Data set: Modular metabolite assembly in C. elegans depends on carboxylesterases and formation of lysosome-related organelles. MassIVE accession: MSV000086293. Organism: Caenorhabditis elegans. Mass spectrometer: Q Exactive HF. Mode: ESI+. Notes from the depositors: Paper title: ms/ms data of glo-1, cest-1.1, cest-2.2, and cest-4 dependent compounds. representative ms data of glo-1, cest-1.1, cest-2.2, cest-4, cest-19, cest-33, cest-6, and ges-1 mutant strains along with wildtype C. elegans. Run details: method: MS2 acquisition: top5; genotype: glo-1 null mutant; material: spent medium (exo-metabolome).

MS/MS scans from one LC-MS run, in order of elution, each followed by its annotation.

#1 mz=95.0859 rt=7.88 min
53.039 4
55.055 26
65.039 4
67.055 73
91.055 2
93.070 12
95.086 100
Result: The ion is C7H11+. Estimated probability 1.00.
Annotated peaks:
  53.039 C4H5+
  55.055 C4H7+
  65.039 C5H5+
  67.055 C5H7+
  95.086 C7H11+ precursor

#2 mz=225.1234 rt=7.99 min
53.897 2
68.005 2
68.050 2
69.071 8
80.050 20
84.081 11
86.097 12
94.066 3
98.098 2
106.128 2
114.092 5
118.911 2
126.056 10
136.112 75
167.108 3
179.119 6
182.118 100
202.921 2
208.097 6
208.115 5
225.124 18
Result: Ion C11H17N2O3+, likely [M+H]+ of C11H16N2O3; structure open. Likely class: Carboxylic acids and derivatives. Estimated probability 0.97.
Annotated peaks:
  69.071 C5H9+
  80.050 C5H6N+
  84.081 C5H10N+
  86.097 C5H12N+
  114.092 C6H12NO+
  126.056 C6H8NO2+
  136.112 C9H14N+
  179.119 C10H15N2O+
  182.118 C10H16NO2+
  208.097 C11H14NO3+
  225.124 C11H17N2O3+ precursor

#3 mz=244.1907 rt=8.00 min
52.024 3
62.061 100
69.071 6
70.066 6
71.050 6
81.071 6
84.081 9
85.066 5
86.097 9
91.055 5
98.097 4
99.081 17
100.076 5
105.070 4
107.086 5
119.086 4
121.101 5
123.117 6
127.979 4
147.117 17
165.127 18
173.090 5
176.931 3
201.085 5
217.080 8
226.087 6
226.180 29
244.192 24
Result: Ion C13H26NO3+, likely [M+H]+ of C13H25NO3; structure open. Estimated probability 0.77.
Ranked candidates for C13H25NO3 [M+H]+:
  CC(=O)CCCCCCCCC(=O)NCCO (in silico), p=11%
  something else, p=89%
Annotated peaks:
  62.061 C2H8NO+
  69.071 C5H9+
  70.066 C4H8N+
  71.050 C4H7O+
  81.071 C6H9+
  84.081 C5H10N+
  85.066 C5H9O+
  86.097 C5H12N+
  91.055 C7H7+
  99.081 C6H11O+
  100.076 C5H10NO+
  107.086 C8H11+
  119.086 C9H11+
  121.101 C9H13+
  123.117 C9H15+
  147.117 C11H15+
  226.180 C13H24NO2+
  244.192 C13H26NO3+ precursor

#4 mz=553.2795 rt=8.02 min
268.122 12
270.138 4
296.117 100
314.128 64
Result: Unknown.

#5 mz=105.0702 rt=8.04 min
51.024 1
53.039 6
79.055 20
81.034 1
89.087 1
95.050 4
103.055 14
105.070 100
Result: The ion is C8H9+. Estimated probability 1.00.
Annotated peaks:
  53.039 C4H5+
  79.055 C6H7+
  105.070 C8H9+ precursor

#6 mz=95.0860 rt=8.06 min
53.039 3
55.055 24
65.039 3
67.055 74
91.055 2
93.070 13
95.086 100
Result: The ion is C7H11+. Estimated probability 1.00.
Ranked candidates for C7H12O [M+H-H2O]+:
  2E,4Z-Heptadien-1-ol, CCC=CC=CCO, p=13%
  something else, p=87%
Annotated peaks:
  53.039 C4H5+
  55.055 C4H7+
  65.039 C5H5+
  67.055 C5H7+
  95.086 C7H11+ precursor

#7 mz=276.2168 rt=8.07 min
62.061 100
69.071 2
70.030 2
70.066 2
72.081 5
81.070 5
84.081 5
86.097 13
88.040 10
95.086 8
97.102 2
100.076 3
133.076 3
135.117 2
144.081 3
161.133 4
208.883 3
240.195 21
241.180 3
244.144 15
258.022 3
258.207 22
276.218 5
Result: Ion C14H30NO4+, likely [M+H]+ of C14H29NO4; structure open. Estimated probability 0.95.
Annotated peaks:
  62.061 C2H8NO+
  72.081 C4H10N+
  81.070 C6H9+
  84.081 C5H10N+
  86.097 C5H12N+
  88.040 C3H6NO2+
  95.086 C7H11+
  161.133 C12H17+
  258.207 C14H28NO3+
  276.218 C14H30NO4+ precursor

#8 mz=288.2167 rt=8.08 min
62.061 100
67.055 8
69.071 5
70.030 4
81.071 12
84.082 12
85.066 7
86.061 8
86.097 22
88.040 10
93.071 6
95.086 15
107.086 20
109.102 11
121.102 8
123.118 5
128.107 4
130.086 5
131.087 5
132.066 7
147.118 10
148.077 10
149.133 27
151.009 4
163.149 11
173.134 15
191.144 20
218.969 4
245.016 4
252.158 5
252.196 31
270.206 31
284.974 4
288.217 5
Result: The ion is C15H30NO4+. Estimated probability 1.00.
Annotated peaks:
  62.061 C2H8NO+
  67.055 C5H7+
  69.071 C5H9+
  81.071 C6H9+
  84.082 C5H10N+
  85.066 C5H9O+
  86.061 C4H8NO+
  86.097 C5H12N+
  88.040 C3H6NO2+
  93.071 C7H9+
  95.086 C7H11+
  107.086 C8H11+
  109.102 C8H13+
  121.102 C9H13+
  123.118 C9H15+
  128.107 C7H14NO+
  130.086 C6H12NO2+
  131.087 C10H11+
  132.066 C5H10NO3+
  147.118 C11H15+
  148.077 C9H10NO+
  149.133 C11H17+
  163.149 C12H19+
  173.134 C13H17+
  191.144 C13H19O+
  252.196 C15H26NO2+
  288.217 C15H30NO4+ precursor

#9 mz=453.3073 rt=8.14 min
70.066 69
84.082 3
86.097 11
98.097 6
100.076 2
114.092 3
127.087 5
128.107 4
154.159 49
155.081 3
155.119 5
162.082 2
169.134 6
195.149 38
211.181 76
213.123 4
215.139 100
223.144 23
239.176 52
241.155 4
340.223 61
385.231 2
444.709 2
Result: Ion C23H41N4O5+, likely [M+H]+ of C23H40N4O5; structure open. Estimated probability 0.93.
Annotated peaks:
  70.066 C4H8N+
  86.097 C5H12N+
  98.097 C6H12N+
  127.087 C6H11N2O+
  154.159 C10H20N+
  155.119 C8H15N2O+
  169.134 C9H17N2O+
  195.149 C11H19N2O+
  211.181 C12H23N2O+
  215.139 C10H19N2O3+
  223.144 C12H19N2O2+
  239.176 C13H23N2O2+
  241.155 C12H21N2O3+

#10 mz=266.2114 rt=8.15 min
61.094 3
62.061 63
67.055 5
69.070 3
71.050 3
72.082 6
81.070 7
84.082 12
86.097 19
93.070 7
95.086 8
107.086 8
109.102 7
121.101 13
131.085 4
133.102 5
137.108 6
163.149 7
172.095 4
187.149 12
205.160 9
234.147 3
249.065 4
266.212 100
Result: Fragments are those of a N-acylethanolamine. Mass fits NAE 14:3, C16H27NO2, as [M+H]+. The chain is known only by its carbons and double bonds.
Annotated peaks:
  62.061 C2H8NO+
  67.055 C5H7+
  69.070 C5H9+
  71.050 C4H7O+
  72.082 C4H10N+
  81.070 C6H9+
  84.082 C5H10N+
  93.070 C7H9+
  95.086 C7H11+
  107.086 C8H11+
  109.102 C8H13+
  121.101 C9H13+
  131.085 C10H11+
  133.102 C10H13+
  163.149 C12H19+
  187.149 C14H19+
  205.160 C14H21O+
  266.212 C16H28NO2+ precursor

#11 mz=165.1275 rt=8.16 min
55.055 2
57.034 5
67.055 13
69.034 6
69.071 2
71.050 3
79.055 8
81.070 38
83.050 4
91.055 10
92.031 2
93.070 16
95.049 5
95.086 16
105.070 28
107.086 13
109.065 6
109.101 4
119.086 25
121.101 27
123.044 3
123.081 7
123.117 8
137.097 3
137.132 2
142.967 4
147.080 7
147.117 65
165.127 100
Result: The ion is C11H17O+. Likely class: Organooxygen compounds. Estimated probability 1.00.
Annotated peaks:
  57.034 C3H5O+
  67.055 C5H7+
  69.034 C4H5O+
  71.050 C4H7O+
  79.055 C6H7+
  81.070 C6H9+
  83.050 C5H7O+
  91.055 C7H7+
  93.070 C7H9+
  95.049 C6H7O+
  95.086 C7H11+
  105.070 C8H9+
  107.086 C8H11+
  109.065 C7H9O+
  109.101 C8H13+
  119.086 C9H11+
  121.101 C9H13+
  123.081 C8H11O+
  123.117 C9H15+
  137.097 C9H13O+
  147.117 C11H15+
  165.127 C11H17O+ precursor

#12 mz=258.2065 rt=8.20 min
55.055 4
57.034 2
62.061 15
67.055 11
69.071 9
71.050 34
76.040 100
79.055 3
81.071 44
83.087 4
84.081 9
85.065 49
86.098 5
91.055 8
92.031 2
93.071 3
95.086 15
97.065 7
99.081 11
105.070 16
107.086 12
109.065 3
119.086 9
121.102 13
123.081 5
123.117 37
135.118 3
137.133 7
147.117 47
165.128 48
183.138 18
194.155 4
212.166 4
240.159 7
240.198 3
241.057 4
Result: Ion C14H28NO3+, likely [M+H]+ of C14H27NO3; structure open. Estimated probability 1.00.
Ranked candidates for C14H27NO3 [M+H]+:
  N-Lauroylglycine, CCCCCCCCCCCC(=O)NCC(=O)O, p=17%
  something else, p=83%
Annotated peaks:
  62.061 C2H8NO+
  67.055 C5H7+
  69.071 C5H9+
  71.050 C4H7O+
  76.040 C2H6NO2+
  81.071 C6H9+
  83.087 C6H11+
  84.081 C5H10N+
  85.065 C5H9O+
  86.098 C5H12N+
  91.055 C7H7+
  95.086 C7H11+
  97.065 C6H9O+
  99.081 C6H11O+
  105.070 C8H9+
  107.086 C8H11+
  119.086 C9H11+
  121.102 C9H13+
  123.081 C8H11O+
  123.117 C9H15+
  137.133 C10H17+
  147.117 C11H15+
  165.128 C11H17O+
  183.138 C11H19O2+
  194.155 C12H20NO+
  212.166 C12H22NO2+

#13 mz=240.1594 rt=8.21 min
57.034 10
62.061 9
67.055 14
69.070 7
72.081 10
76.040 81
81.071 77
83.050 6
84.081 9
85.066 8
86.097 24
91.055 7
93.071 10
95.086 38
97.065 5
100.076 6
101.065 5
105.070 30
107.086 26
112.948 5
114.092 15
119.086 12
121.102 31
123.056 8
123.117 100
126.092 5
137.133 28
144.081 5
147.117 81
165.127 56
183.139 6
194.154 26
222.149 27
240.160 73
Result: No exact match. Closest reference: 3-hydroxynonanoyl glycine, CCCCCCC(O)CC(=O)NCC(=O)O ([M+H-H2O]+ 214.1438), shifted by +26.0157 (+C2H2). That gives C13H22NO3+. The formula is firmer than the structure.
Annotated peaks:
  57.034 C3H5O+
  67.055 C5H7+
  69.070 C5H9+
  76.040 C2H6NO2+
  81.071 C6H9+
  83.050 C5H7O+
  85.066 C5H9O+
  86.097 C5H12N+
  93.071 C7H9+
  95.086 C7H11+
  97.065 C6H9O+
  105.070 C8H9+
  107.086 C8H11+
  119.086 C9H11+
  121.102 C9H13+
  123.117 C9H15+
  137.133 C10H17+
  147.117 C11H15+
  165.127 C11H17O+
  194.154 C12H20NO+
  240.160 C13H22NO3+ precursor

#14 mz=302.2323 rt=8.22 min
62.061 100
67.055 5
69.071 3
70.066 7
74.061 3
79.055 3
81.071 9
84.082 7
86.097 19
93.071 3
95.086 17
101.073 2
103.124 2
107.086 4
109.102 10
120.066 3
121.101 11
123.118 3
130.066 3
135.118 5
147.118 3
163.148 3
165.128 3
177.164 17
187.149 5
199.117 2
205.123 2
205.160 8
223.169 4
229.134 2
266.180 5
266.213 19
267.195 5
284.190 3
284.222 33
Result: Ion C16H32NO4+, likely [M+H]+ of C16H31NO4; structure open. Estimated probability 0.95.
Annotated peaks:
  62.061 C2H8NO+
  67.055 C5H7+
  70.066 C4H8N+
  81.071 C6H9+
  84.082 C5H10N+
  86.097 C5H12N+
  95.086 C7H11+
  109.102 C8H13+
  121.101 C9H13+
  135.118 C10H15+
  177.164 C13H21+
  187.149 C14H19+
  205.160 C14H21O+
  266.213 C16H28NO2+

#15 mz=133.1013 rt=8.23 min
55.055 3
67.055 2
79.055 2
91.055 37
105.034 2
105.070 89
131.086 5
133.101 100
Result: The ion is C10H13+. Estimated probability 1.00.
Annotated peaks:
  91.055 C7H7+
  105.070 C8H9+
  133.101 C10H13+ precursor

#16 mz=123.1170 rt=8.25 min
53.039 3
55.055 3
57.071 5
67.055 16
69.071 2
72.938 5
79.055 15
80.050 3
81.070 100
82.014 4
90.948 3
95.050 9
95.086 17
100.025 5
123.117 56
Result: The ion is C9H15+. Estimated probability 1.00.
Annotated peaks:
  57.071 C4H9+
  67.055 C5H7+
  79.055 C6H7+
  81.070 C6H9+
  95.086 C7H11+
  123.117 C9H15+ precursor

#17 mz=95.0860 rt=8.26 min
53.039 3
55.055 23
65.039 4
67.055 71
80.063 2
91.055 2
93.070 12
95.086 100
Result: The ion is C7H11+. Estimated probability 1.00.
Ranked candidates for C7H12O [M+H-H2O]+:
  2E,4Z-Heptadien-1-ol, CCC=CC=CCO, p=13%
  something else, p=87%
Annotated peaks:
  53.039 C4H5+
  55.055 C4H7+
  65.039 C5H5+
  67.055 C5H7+
  95.086 C7H11+ precursor

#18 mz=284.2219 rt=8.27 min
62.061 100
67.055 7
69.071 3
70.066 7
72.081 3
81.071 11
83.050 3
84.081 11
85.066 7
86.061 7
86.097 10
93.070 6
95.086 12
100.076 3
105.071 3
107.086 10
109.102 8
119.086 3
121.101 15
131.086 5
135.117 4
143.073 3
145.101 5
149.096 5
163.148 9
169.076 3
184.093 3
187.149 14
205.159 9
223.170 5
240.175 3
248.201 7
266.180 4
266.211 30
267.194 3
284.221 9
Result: The ion is C16H30NO3+. Estimated probability 0.99.
Annotated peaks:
  62.061 C2H8NO+
  67.055 C5H7+
  70.066 C4H8N+
  81.071 C6H9+
  84.081 C5H10N+
  85.066 C5H9O+
  86.061 C4H8NO+
  86.097 C5H12N+
  93.070 C7H9+
  95.086 C7H11+
  107.086 C8H11+
  109.102 C8H13+
  121.101 C9H13+
  131.086 C10H11+
  135.117 C10H15+
  145.101 C11H13+
  149.096 C10H13O+
  187.149 C14H19+
  205.159 C14H21O+
  223.170 C14H23O2+
  248.201 C16H26NO+
  284.221 C16H30NO3+ precursor
